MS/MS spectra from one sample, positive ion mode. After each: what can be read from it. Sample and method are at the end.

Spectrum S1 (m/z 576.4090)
57.0701 617 C4H9+
67.0542 67 C5H7+
71.0856 64 C5H11+
81.0697 130 C6H9+
83.0852 52 C6H11+
87.0439 114 C4H7O2+
89.0595 999 C4H9O2+
93.0700 52 C7H9+
95.0853 103 C7H11+
109.1010 55 C8H13+
121.0645 271 C8H9O+
130.0860 58
133.0857 625 C6H13O3+
147.0803 113 C10H11O+
165.0905 197 C10H13O2+
177.1122 156 C8H17O4+
209.1162 83 C12H17O3+
233.1893 293 C16H25O+
277.2154 293 C18H29O2+
447.2556 102
559.3822 171 C30H55O9+ (NH3 lost)
576.4072 61 C30H58NO9+ precursor
Assignment: The ion is C30H58NO9+. tR 6.7 min.

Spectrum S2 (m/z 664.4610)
57.0701 516 C4H9+
87.0439 204 C4H7O2+
89.0595 999 C4H9O2+
121.0645 184 C8H9O+
130.0859 48
131.0697 88 C6H11O3+
133.0856 675 C6H13O3+
147.0801 133 C10H11O+
149.0956 49 C10H13O+
165.0905 145 C10H13O2+
177.1120 222 C8H17O4+
184.0730 57
209.1176 44 C12H17O3+
233.1894 273
277.2154 343 C18H29O2+
321.2416 77 C20H33O3+
439.2016 53
495.2645 72
496.2654 45
535.3115 43
647.4338 122 C34H63O11+ (NH3 lost)
664.4585 144 C34H66NO11+ precursor
Assignment: Level 3: related to the [M+NH4]+ ion of Nonoxynol-9, CCCCCCCCCc1ccc(OCCOCCOCCOCCOCCOCCOCCOCCOCCO)cc1, with +CH2O (+30.0106 Da). That gives C34H62O11 ([M+NH4]+). The scaffold is a hypothesis. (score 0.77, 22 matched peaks). tR 6.7 min.

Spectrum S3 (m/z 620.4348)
57.0701 548 C4H9+
87.0439 172 C4H7O2+
89.0595 999 C4H9O2+
121.0645 240 C8H9O+
130.0861 40
131.0704 50 C6H11O3+
133.0857 620 C6H13O3+
135.0801 26 C9H11O+
147.0801 151 C10H11O+
149.0958 40 C10H13O+
163.1115 27 C11H15O+
165.0906 165 C10H13O2+
177.1120 155 C8H17O4+
209.1165 42 C12H17O3+
233.1894 297 C16H25O+
259.2045 27 C18H27O+
277.2156 321 C18H29O2+
278.2184 32
321.2421 45 C20H33O3+
491.2814 46
603.4086 104 C32H59O10+ (NH3 lost)
620.4355 65 C32H62NO10+ precursor
Assignment: Level 3: related to the [M+NH4]+ ion of Nonoxynol-9, CCCCCCCCCc1ccc(OCCOCCOCCOCCOCCOCCOCCOCCOCCO)cc1, with -CH2 (-14.0157 Da). Ion C32H62NO10+, neutral C32H58O10. Suggests one CH2 fewer (demethylated form or lower homolog). The scaffold is a hypothesis. tR 6.7 min.

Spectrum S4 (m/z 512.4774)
72.0807 20
113.0958 44 C7H13O+
170.1535 999 C10H20NO+
171.1570 52
326.3043 55 C20H40NO2+
494.4667 22
495.4509 33
512.4772 879 C30H62N3O3+ precursor
Assignment: Ion formula probably C30H62N3O3+. tR 7.1 min.

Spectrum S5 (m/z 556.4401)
57.0337 25
57.0701 96 C4H9+
59.0493 999 C3H7O+
69.0698 23
89.0596 24
101.0960 36
115.1115 205 C7H15O+
117.0907 105 C6H13O2+
173.1533 252 C10H21O2+
175.1326 23
231.1950 23
Assignment: Likely formula C28H58O9 ([M+NH4]+, ion C28H62NO9+). Class: Organooxygen compounds. tR 7.0 min.
Candidates for C28H58O9 [M+NH4]+, with the chance of each: CCCCOCC(C)OCC(C)OCC(C)OCC(C)OCC(C)OCC(C)OCC(C)OCC(C)O, p=0.49; CCCCOC(C)COC(C)COC(C)COC(C)COC(C)COC(C)COC(C)COC(C)CO, p=0.08; not listed, p=0.43

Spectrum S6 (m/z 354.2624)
57.0700 258 C4H9+
67.0542 245 C5H7+
69.0698 218 C5H9+
71.0855 402 C5H11+
81.0697 401 C6H9+
93.0697 169 C7H9+
95.0853 419 C7H11+
97.1009 149 C7H13+
99.0802 162 C6H11O+
109.1009 389 C8H13+
119.0853 157 C9H11+
121.1009 152
135.1167 174 C10H15+
165.0905 183 C10H13O2+
182.1172 945 C10H16NO2+
183.1011 205 C10H15O3+
200.1277 999 C10H18NO3+
224.1276 289 C12H18NO3+
242.1379 379 C12H20NO4+
294.2415 145 C18H32NO2+ (C2H4O2 lost)
312.2524 717 C18H34NO3+ (C2H2O lost)
354.2643 455 C20H36NO4+ precursor
Assignment: The ion is C20H36NO4+. tR 6.6 min.

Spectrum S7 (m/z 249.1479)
55.0544 26 C4H7+
67.0542 56 C5H7+
69.0698 39 C5H9+
81.0334 32 C5H5O+
81.0698 44 C6H9+
93.0697 33 C7H9+
95.0489 44 C6H7O+
95.0853 34 C7H11+
99.0439 368 C5H7O2+
105.0696 30 C8H9+
107.0852 26 C8H11+
109.1009 52 C8H13+
125.0231 165 C6H5O3+
133.1010 26 C10H13+
137.0603 38 C8H9O2+
141.0553 26 C7H9O3+
147.0799 26 C10H11O+
151.1114 56 C10H15O+ (C5H6O2 lost)
153.0543 64 C8H9O3+ (C7H12 lost)
179.0702 44 C10H11O3+ (C5H10 lost)
208.1166 31
249.1478 999 C15H21O3+ precursor
Assignment: The ion is C15H21O3+. tR 6.8 min.

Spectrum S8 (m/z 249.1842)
57.0701 124 C4H9+
67.0542 23 C5H7+
81.0697 22 C6H9+
93.0697 21
95.0489 18
95.0853 27 C7H11+
109.1010 32 C8H13+
119.0851 19
133.0648 18
137.0595 66 C8H9O2+
138.0546 56
147.0804 20
147.1163 18
189.1635 25 C14H21+ (C2H4O2 lost)
193.1220 531 C12H17O2+ (C4H8 lost)
194.1251 32
205.0859 18
208.0945 33
221.0803 24
231.0647 22
231.1379 25
249.1844 999 C16H25O2+ precursor
Assignment: Likely formula C16H24O2 ([M+H]+, ion C16H25O2+). tR 6.5 min.
Candidates for C16H24O2 [M+H]+, with the chance of each: 3',5'-Bis(tert-butyl)-4'-hydroxyacetophenone, CC(=O)c1cc(C(C)(C)C)c(O)c(C(C)(C)C)c1, p=0.31; not listed, p=0.69

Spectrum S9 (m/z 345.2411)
67.0542 171 C5H7+
81.0697 205 C6H9+
93.0696 130 C7H9+
95.0489 863 C6H7O+
95.0853 269 C7H11+
106.0497 238
107.0852 241 C8H11+
109.1009 999 C8H13+
121.1009 303
123.0437 754 C7H7O2+
123.1165 117 C9H15+
125.0593 215 C7H9O2+
135.1164 319 C10H15+
149.1321 123 C11H17+
155.0699 621 C8H11O3+
189.1634 283 C14H21+
191.1789 388 C14H23+
231.1373 139 C15H19O2+
295.2048 318 C21H27O+ (CH6O2 lost)
313.2153 219 C21H29O2+ (CH4O lost)
327.2310 268 C22H31O2+ (H2O lost)
345.2416 479 C22H33O3+ precursor
Assignment: The ion is C22H33O3+. Class: Prenol lipids. tR 7.1 min.

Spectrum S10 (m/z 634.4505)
57.0700 175 C4H9+ from *CCCC
71.0854 396 C5H11+ from *CCCCC
85.1010 241 C6H13+ from *CCCCCC
87.0439 172 C4H7O2+
89.0595 999 C4H9O2+ from *CCOCCO
121.0645 170 C8H9O+
130.0859 40
131.0701 63 C6H11O3+
133.0856 603 C6H13O3+ from *CCOCCOCCO
135.0801 37 C9H11O+
147.0801 100 C10H11O+
149.0956 47 C10H13O+
163.1114 40 C11H15O+
165.0906 113 C10H13O2+
177.1118 158 C8H17O4+ from *CCOCCOCCOCCO
209.1167 38 C12H17O3+
247.2051 221 C17H27O+ from *CCOc1ccc(CCCCCCCCC)cc1
291.2310 262 C19H31O2+ from *CCOCCOc1ccc(CCCCCCCCC)cc1
335.2576 46 C21H35O3+ from *CCOCCOCCOc1ccc(CCCCCCCCC)cc1
491.2846 36 C24H43O10+ from *c1ccc(OCCOCCOCCOCCOCCOCCOCCOCCOCCO)cc1
617.4227 79 C33H61O10+ (NH3 lost)
634.4504 53 C33H64NO10+ precursor
Assignment: C33H60O10, seen as [M+NH4]+. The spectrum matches Nonoxynol-9, C(CCCCCCCC)c1ccc(OCCOCCOCCOCCOCCOCCOCCOCCOCCO)cc1 (MSI level 2). Compound class: Phenol ethers. tR 7.1 min.

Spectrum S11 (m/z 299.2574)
55.0545 340 C4H7+
57.0700 288 C4H9+
67.0543 325 C5H7+
69.0698 943 C5H9+
71.0855 261 C5H11+
81.0697 666 C6H9+
83.0854 945 C6H11+
93.0698 217 C7H9+
95.0853 741 C7H11+
97.1010 999 C7H13+
107.0854 213 C8H11+
109.1009 428 C8H13+
111.1166 426 C8H15+
121.1009 355
123.1164 258 C9H15+
133.1010 250 C10H13+
135.1166 274 C10H15+
147.1165 241 C11H15+
149.1323 228 C11H17+
245.2261 355 C18H29+ (3 H2O lost)
259.0590 380
263.2364 354 C18H31O+ (2 H2O lost)
Assignment: The ion is C18H35O3+. tR 6.6 min.

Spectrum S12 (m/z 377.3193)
57.0701 125 C4H9+
69.0698 581 C5H9+
81.0697 128 C6H9+
83.0853 177 C6H11+
95.0853 74 C7H11+
107.0854 59 C8H11+
109.1011 58 C8H13+
121.1013 51
125.1322 53 C9H17+
149.1321 61 C11H17+
157.1008 503 C12H13+
159.1165 363 C12H15+
171.1164 100 C13H15+
177.0879 76
183.1160 66 C14H15+
197.1319 64 C15H17+
207.0981 80
211.1470 46 C16H19+
251.1785 114 C19H23+
252.1855 61
253.1937 91 C19H25+
377.3191 999 C28H41+ precursor
Assignment: The ion is C28H41+. tR 6.8 min.
Candidates for C28H44O2 [M+H-2H2O]+, with the chance of each: CC1=C(C=CC2=CCCC3(C)C2CCC3C(C)C=CC(C)C(C)C)CC(O)CC1O, p=0.06; CC(C)C(C)C=CC(C)C1CCC2C3=C(CCC21C)C1(C)CCC(O)CC1(O)C=C3 (in silico), p=0.05; not listed, p=0.89

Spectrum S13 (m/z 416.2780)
58.0653 526 C3H8N+
81.0697 136 C6H9+
95.0853 144 C7H11+
109.1009 134 C8H13+
119.0853 215 C9H11+
134.0961 190 C9H12N+
147.1165 119 C11H15+
155.0100 258
156.1016 298 C8H14NO2+
157.1007 120 C12H13+
161.1321 205 C12H17+
168.1015 258 C9H14NO2+
200.0913 999 C9H14NO4+
253.1945 241 C19H25+
263.2362 132 C18H31O+
271.2051 391 C19H27O+
312.1696 205
326.2106 129 C21H28NO2+ (C4H10O2 lost)
344.2209 131 C21H30NO3+ (C4H8O lost)
380.2577 172 C25H34NO2+ (2 H2O lost)
398.2678 899 C25H36NO3+ (H2O lost)
399.2716 151
Assignment: Likely formula C25H37NO4 ([M+H]+, ion C25H38NO4+). tR 6.9 min.
Candidates for C25H37NO4 [M+H]+, with the chance of each: CC1CC(C)C2C(C=CC(C3(C)OC3C)C2C(=O)C2=C(O)C(C(C)C)N(C)C2=O)C1, p=0.28; not listed, p=0.72

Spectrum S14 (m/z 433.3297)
85.0646 54 C5H9O+
107.0853 36
113.0594 60 C6H9O2+
119.0853 695 C9H11+
120.0886 55
121.1009 35
147.1166 53 C11H15+
159.1165 37
161.1321 241 C12H17+
214.1068 33
215.1104 42
254.1974 47
255.2101 252 C19H27+
271.2054 44 C19H27O+
272.2084 105
273.2207 999 C19H29O+
274.2238 130
357.2776 62 C24H37O2+ (C3H8O2 lost)
414.2962 71
415.3204 260 C27H43O3+ (H2O lost)
416.3228 57
433.3303 158 C27H45O4+ precursor
Assignment: The ion is C27H45O4+. tR 6.9 min.

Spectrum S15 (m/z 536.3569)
75.0439 86 C3H7O2+
101.0594 30
117.0907 77 C6H13O2+
135.0801 742 C9H11O+
136.0836 36
173.0957 178 C12H13O+
175.1113 28
191.1062 38
209.1167 999 C12H17O3+
210.1201 63
235.1315 25
251.1635 629 C15H23O3+
252.1671 52
253.1427 39
309.2051 131 C18H29O4+
Assignment: Likely formula C30H46O7 ([M+NH4]+, ion C30H50NO7+). Class: Benzene and substituted derivatives. tR 6.8 min.

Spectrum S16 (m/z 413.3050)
85.0646 92 C5H9O+
95.0853 63 C7H11+
107.0853 101 C8H11+
109.1010 119 C8H13+
121.1009 158
133.1009 89 C10H13+
145.1008 89 C11H13+
147.1165 145 C11H15+
157.1008 247 C12H13+
159.1165 161 C12H15+
171.1163 79 C13H15+
175.1114 88 C12H15O+
182.1172 167
214.1069 254
253.1945 728 C19H25+
254.1979 84
255.2311 137 C16H31O2+
271.2051 999 C19H27O+
272.2085 134
312.2889 203
355.2621 73 C24H35O2+ (C3H6O lost)
413.3013 299 C27H41O3+ precursor
Assignment: The ion is C27H41O3+. Class: Steroids and steroid derivatives. tR 6.7 min.

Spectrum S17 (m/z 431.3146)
85.0646 73
107.0853 57 C8H11+
109.1010 60 C8H13+
113.0594 69
121.1009 105
133.1009 50 C10H13+
145.1008 47 C11H13+
147.1165 87 C11H15+
157.1009 148 C12H13+
159.1165 83 C12H15+
171.1164 47 C13H15+
175.1114 56 C12H15O+
214.1069 71
253.1945 504 C19H25+
254.1978 59
271.2051 999 C19H27O+
272.2084 123
355.2622 100
412.2840 41
413.3040 357
414.3074 67
431.3144 163 C27H43O4+ precursor
Assignment: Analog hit: diosgenin | CC1CCC2(OC1)OC1CC3C4CC=C5CC(O)CCC5(C)C4CCC3(C)C1C2C | [M+H]+ | delta +15.9949 | +O. Formula C27H42O4, [M+H]+. The scaffold is a hypothesis. tR 6.7 min.

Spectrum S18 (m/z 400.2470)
79.0541 95 C6H7+
81.0697 140 C6H9+
84.0442 155 C4H6NO+
93.0696 84 C7H9+
95.0853 120 C7H11+
105.0696 225 C8H9+
107.0853 217 C8H11+
109.1009 84 C8H13+
119.0853 89 C9H11+
121.1009 81
145.1008 309 C11H13+
159.1164 155 C12H15+
163.1477 87 C12H19+
178.0858 187 C10H12NO2+
188.0550 132
196.0964 437 C10H14NO3+
200.0915 86
201.1633 999 C15H21+
202.1669 96
229.1946 89
382.2360 195 C24H32NO3+ (H2O lost)
400.2462 335 C24H34NO4+ precursor
Assignment: [M+H]+ of Altersetin (C24H33NO4); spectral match. CC=CC=CC1C=CC2CC(C)CCC2C1(C)C(O)=C1C(=O)C(C(C)O)N=C1O The spectrum does not separate it from CC=CC=CC1C=CC2CC(C)CCC2C1(C)C(=O)c1c(O)[nH]c(C(C)O)c1O. Belongs to Organoheterocyclic compounds / Pyrrolines. tR 6.9 min.

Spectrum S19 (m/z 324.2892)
55.0545 24
62.0601 999 C2H8NO+
63.0634 57
67.0542 72 C5H7+
69.0698 44 C5H9+
81.0697 118 C6H9+
82.0729 24
83.0853 34
93.0696 42 C7H9+
95.0853 112 C7H11+
96.0885 23
97.1007 21
107.0853 30
109.1009 52 C8H13+
121.1010 33
123.1166 35
135.1165 22
173.0961 34
174.0993 44
192.1103 23
307.2619 112 C20H35O2+ (NH3 lost)
324.2883 139 C20H38NO2+ precursor
Assignment: [M+H]+ of NAE 18:2, C20H37NO2. tR 6.7 min.

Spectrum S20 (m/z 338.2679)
60.0445 137 C2H6NO+
67.0542 210 C5H7+
69.0698 102 C5H9+
81.0697 298 C6H9+
83.0854 86 C6H11+
93.0697 86 C7H9+
95.0853 287 C7H11+
107.0854 60 C8H11+
109.1009 132 C8H13+
121.1008 61
123.1165 91 C9H15+
135.1166 71 C10H15+
166.1586 326 C11H20N+
226.9504 92
231.9541 75
240.9664 225
261.2201 63 C18H29O+ (C2H7NO2 lost)
278.2468 93 C18H32NO+ (C2H4O2 lost)
279.2302 73
281.9920 66
296.2576 301 C18H34NO2+ (C2H2O lost)
338.2681 999 C20H36NO3+ precursor
Assignment: The ion is C20H36NO3+. tR 7.1 min.

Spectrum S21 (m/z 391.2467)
57.0700 133 C4H9+
71.0854 148 C5H11+
81.0697 228 C6H9+
95.0489 126 C6H7O+
95.0853 245 C7H11+
107.0852 178 C8H11+
109.1009 191 C8H13+
119.0853 90 C9H11+
121.1008 170
123.0437 331 C7H7O2+
135.1165 176 C10H15+
141.0542 119 C7H9O3+
149.0229 999 C8H5O3+
167.0334 111 C8H7O4+
185.0956 89 C13H13O+
191.1789 151 C14H23+
225.1269 80
251.1999 207 C16H27O2+
295.2045 99 C21H27O+ (C2H8O4 lost)
313.2152 93 C21H29O2+ (C2H6O3 lost)
373.2360 189 C23H33O4+ (H2O lost)
391.2463 430 C23H35O5+ precursor
Assignment: The ion is C23H35O5+. Class: Prenol lipids. tR 6.6 min.

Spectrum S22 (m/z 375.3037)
55.0545 25 C4H7+
57.0701 65 C4H9+
69.0698 403 C5H9+
81.0697 32 C6H9+
83.0853 108 C6H11+
95.0854 36 C7H11+
109.1009 30 C8H13+
157.1008 92 C12H13+
195.1164 59 C15H15+
197.1321 34 C15H17+
209.1320 75 C16H17+
211.1475 44 C16H19+
221.1320 30 C17H17+
223.1476 92 C17H19+
234.1396 24
235.1475 81 C18H19+
249.1632 298 C19H21+
250.1704 203 C19H22+•
251.1784 194 C19H23+
335.1883 65
353.1991 46
375.3029 999 C28H39+ precursor
Assignment: The ion is C28H39+. tR 7.1 min.

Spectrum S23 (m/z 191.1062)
57.0337 21 C3H5O+
107.0489 98 C7H7O+ (C5H8O lost)
135.0801 514 C9H11O+ (C3H4O lost)
136.0833 29
145.1011 18
147.0800 42 C10H11O+ (C2H4O lost)
151.0387 24
165.0906 17
167.9764 18
173.0953 25 C12H13O+ (H2O lost)
174.0545 270
191.1059 999 C12H15O2+ precursor
Assignment: The ion is C12H15O2+. tR 6.7 min.

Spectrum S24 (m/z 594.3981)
55.0544 33
57.0337 20
57.0700 33
83.0853 21
101.0595 104 C5H9O2+
101.0958 71 C6H13O+
119.0700 63 C5H11O3+
135.0800 912 C9H11O+
136.0835 44
173.0956 410 C12H13O+
174.0990 27
175.1113 73 C12H15O+
175.1325 52 C9H19O3+
191.1062 93 C12H15O2+
235.1323 59 C14H19O3+
253.1427 138 C14H21O4+
305.1530 26
309.2050 999 C18H29O4+
310.2084 110
Assignment: Likely formula C33H52O8 ([M+NH4]+, ion C33H56NO8+). Class: Benzene and substituted derivatives. tR 7.1 min.
Candidates for C33H52O8 [M+NH4]+, with the chance of each: CCCCOCCOCC(O)COc1ccc(C(C)(C)c2ccc(OCC(O)COCCOCCCC)cc2)cc1 (in silico), p=0.21; not listed, p=0.79

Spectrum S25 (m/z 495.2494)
57.0701 23
107.0489 40
135.0802 653 C9H11O+
136.0836 30
173.0957 127 C12H13O+
184.0728 20
227.0828 999 C12H16ClO2+
228.0861 69
359.1401 62
Assignment: Likely formula C27H39ClO6 ([M+H]+, ion C27H40ClO6+). Class: Benzene and substituted derivatives. tR 6.6 min.
Candidates for C27H39ClO6 [M+H]+, with the chance of each: CCCCOCCOCC(O)COc1ccc(C(C)(C)c2ccc(OCC(O)CCl)cc2)cc1 (in silico), p=0.22; not listed, p=0.78

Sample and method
Organism: Alternaria
Acquired on: Q Exactive
Time: 3 weeks
Material: fungal culture extract
Method: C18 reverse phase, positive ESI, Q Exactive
Extract: ethyl acetate
Study: Chemical and Genetic Fungal Diversity
Keywords: LCMS, ALTERNARIA
